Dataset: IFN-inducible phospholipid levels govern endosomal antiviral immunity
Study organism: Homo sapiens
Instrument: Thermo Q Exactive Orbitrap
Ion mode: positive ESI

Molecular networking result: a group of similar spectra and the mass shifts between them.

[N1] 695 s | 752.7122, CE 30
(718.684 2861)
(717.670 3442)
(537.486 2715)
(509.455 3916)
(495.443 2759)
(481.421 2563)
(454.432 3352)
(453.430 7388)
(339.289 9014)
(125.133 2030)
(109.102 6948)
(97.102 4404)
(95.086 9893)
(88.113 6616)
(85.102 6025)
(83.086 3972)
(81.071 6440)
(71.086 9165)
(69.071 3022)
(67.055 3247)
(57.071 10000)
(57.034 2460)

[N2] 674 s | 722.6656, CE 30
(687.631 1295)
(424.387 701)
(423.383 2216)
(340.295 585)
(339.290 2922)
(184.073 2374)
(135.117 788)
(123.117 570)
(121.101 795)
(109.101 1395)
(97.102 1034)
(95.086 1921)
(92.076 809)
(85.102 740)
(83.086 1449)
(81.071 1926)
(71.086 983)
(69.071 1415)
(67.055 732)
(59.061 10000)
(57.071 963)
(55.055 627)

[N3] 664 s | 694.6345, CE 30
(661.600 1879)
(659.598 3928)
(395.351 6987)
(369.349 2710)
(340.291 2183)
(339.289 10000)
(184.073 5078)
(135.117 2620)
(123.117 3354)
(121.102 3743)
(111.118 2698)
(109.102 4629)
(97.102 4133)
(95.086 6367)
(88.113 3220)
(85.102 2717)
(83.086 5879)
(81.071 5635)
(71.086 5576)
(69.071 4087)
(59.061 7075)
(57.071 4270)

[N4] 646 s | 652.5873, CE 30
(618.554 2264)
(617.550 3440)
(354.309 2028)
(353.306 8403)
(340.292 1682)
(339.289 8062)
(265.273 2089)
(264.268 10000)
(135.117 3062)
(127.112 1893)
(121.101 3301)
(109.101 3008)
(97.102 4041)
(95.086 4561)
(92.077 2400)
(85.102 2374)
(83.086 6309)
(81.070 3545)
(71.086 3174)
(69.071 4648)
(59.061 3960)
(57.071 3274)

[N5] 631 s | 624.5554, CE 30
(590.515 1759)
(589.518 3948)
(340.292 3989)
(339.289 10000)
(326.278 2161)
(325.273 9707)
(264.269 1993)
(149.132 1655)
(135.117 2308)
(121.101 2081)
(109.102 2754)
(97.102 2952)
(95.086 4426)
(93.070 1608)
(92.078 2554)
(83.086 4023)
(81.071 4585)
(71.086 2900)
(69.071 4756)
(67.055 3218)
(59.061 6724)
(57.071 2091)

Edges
N4 vs N5: delta m/z 28.032, +C2H4
N2 vs N5: delta m/z 98.110, +C7H14
N2 vs N3: delta m/z 28.031, +C2H4
N1 vs N3: delta m/z 58.078, +C4H10

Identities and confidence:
N5: [M+NH4]+ of DG 17:1_18:1, C38H70O5 (rule-based lipid annotation).
N4: DG 18:1_19:1, C40H74O5, [M+NH4]+; diacylglycerol by its class-specific fragments.
N2: Fragments: 423.383 C27H51O3+, 339.290 C21H39O3+. Fragments are those of a diacylglycerol. Mass fits DG 18:1_24:1, C45H84O5, as [M+NH4]+.
N3: Peaks explained: 339.289 C21H39O3+, 95.086 C7H11+, 83.086 C6H11+, 81.071 C6H9+. Precursor ion composition C43H84NO5+; no structure assigned.
N1: Fragment formulas: 453.430 C29H57O3+, 95.086 C7H11+, 71.086 C5H11+, 57.071 C4H9+. The ion is C47H94NO5+. Confidence 0.99.
